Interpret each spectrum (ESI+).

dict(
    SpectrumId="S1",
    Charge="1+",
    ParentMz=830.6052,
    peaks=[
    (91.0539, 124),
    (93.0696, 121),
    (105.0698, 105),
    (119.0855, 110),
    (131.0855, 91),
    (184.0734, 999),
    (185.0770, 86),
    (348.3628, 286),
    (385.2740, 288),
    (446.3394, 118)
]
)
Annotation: The ion is C49H85NO7P+. Observed at 60.6 min.
Peaks:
91.0539 C7H7+
93.0696 C7H9+
105.0698 C8H9+
119.0855 C9H11+
131.0855 C10H11+
184.0734 C5H15NO4P+
348.3628 C24H46N+
385.2740 C25H37O3+
446.3394 C24H49NO4P+

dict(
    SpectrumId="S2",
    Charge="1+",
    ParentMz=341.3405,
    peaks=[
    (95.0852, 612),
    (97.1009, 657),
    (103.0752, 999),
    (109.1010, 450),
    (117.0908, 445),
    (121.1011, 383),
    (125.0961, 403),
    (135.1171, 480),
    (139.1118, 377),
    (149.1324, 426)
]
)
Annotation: The ion is C22H45O2+. Observed at 54.5 min.
Peaks:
95.0852 C7H11+
97.1009 C7H13+
103.0752 C5H11O2+
109.1010 C8H13+
117.0908 C6H13O2+
121.1011 C9H13+
125.0961 C8H13O+
135.1171 C10H15+
139.1118 C9H15O+
149.1324 C11H17+

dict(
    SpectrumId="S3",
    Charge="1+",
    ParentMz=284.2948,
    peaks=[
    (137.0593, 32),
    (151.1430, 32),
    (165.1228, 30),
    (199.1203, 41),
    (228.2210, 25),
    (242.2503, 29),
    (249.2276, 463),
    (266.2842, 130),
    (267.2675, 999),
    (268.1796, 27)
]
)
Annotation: The ion is C18H38NO+. Observed at 34.1 min.
Peaks:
266.2842 C18H36N+
267.2675 C18H35O+

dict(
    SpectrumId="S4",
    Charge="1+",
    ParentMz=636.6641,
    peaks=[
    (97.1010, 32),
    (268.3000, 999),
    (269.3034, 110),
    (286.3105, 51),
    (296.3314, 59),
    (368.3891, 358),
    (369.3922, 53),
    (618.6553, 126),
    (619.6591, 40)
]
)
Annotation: The ion is C42H86NO2+. Observed at 67.0 min.
Peaks:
268.3000 C18H38N+
286.3105 C18H40NO+
296.3314 C20H42N+
368.3891 C24H50NO+
618.6553 C42H84NO+

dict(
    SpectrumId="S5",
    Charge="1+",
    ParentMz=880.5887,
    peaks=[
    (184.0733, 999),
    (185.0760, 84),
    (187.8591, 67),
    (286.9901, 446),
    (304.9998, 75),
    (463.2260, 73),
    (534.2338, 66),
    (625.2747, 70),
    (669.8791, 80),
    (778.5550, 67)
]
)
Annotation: [M+H]+ of PC 44:11, C52H82NO8P (rule-based lipid annotation). Only the total of carbons and double bonds is known. Observed at 48.8 min.
Peaks:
184.0733 C5H15NO4P+
778.5550 C48H77NO5P+

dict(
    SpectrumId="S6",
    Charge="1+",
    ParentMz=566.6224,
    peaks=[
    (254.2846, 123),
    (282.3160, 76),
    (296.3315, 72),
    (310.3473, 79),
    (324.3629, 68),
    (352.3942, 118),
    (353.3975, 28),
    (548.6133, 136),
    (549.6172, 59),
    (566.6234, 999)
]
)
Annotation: Likely formula C38H79NO ([M+H]+, ion C38H80NO+). Observed at 69.5 min.
Peaks:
254.2846 C17H36N+
282.3160 C19H40N+
296.3315 C20H42N+
310.3473 C21H44N+
324.3629 C22H46N+
352.3942 C24H50N+
548.6133 C38H78N+
566.6234 C38H80NO+ precursor

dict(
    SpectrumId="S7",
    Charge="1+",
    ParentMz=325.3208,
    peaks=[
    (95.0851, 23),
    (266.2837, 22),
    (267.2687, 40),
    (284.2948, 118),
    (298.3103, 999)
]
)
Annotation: The ion is C20H41N2O+. Observed at 21.0 min.
Peaks:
267.2687 C18H35O+
284.2948 C18H38NO+
298.3103 C19H40NO+

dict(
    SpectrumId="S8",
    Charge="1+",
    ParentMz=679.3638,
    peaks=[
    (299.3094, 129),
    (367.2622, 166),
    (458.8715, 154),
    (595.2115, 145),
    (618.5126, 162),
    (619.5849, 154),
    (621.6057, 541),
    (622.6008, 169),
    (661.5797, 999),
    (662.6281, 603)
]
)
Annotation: Not annotated. Observed at 40.1 min.

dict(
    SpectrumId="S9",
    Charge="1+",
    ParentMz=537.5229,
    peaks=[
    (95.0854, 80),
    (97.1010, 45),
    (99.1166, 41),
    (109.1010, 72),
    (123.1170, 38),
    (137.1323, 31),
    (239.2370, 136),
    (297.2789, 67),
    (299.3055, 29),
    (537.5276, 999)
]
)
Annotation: Best formula C35H68O3 as [M+H]+; not identified further. Observed at 71.4 min.
Peaks:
95.0854 C7H11+
97.1010 C7H13+
99.1166 C7H15+
109.1010 C8H13+
123.1170 C9H15+
137.1323 C10H17+
239.2370 C16H31O+
297.2789 C19H37O2+
537.5276 C35H69O3+ precursor

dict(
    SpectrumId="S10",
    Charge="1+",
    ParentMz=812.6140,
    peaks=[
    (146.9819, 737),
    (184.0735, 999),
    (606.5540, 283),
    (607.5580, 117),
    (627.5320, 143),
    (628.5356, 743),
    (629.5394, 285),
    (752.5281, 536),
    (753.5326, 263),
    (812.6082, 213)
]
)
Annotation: Likely formula C46H86NO8P ([M+H]+, ion C46H87NO8P+). Observed at 59.6 min.
Peaks:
184.0735 C5H15NO4P+
627.5320 C41H71O4+
812.6082 C46H87NO8P+ precursor

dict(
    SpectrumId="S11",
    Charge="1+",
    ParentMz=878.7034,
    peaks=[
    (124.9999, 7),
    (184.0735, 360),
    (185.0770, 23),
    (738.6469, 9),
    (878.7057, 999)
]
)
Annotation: ether phosphatidylcholine; PC O-44:5; C52H96NO7P; [M+H]+. Sum composition; the individual chains are not resolved. Observed at 64.5 min.
Peaks:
184.0735 C5H15NO4P+
878.7057 C52H97NO7P+ precursor

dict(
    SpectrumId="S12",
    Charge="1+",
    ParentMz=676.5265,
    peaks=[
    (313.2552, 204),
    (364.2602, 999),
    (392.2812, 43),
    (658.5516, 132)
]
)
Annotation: Likely formula C37H74NO7P ([M+H]+, ion C37H75NO7P+). Observed at 57.5 min.
Peaks:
364.2602 C18H39NO4P+

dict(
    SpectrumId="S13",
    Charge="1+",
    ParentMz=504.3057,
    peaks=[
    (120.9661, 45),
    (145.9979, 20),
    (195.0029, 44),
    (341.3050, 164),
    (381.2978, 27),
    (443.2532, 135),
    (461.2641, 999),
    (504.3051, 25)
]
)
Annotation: [M+Na]+ of LPE 18:0, C23H48NO7P; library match, given at the level the spectrum supports. Observed at 24.3 min.
Peaks:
145.9979 C2H6NNaO3P+
195.0029 C3H9NaO6P+
341.3050 C21H41O3+
381.2978 C21H42NaO4+
443.2532 C21H41NaO6P+
461.2641 C21H43NaO7P+
504.3051 C23H48NNaO7P+ precursor

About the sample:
Organism or sample type: Homo sapiens
Acquired on: LTQ Orbitrap Velos
Time: 7 hours
Treatment: icMERS-CoV infection
Material: Calu-3 2B4 cells
Method: lipidomics, positive mode
Data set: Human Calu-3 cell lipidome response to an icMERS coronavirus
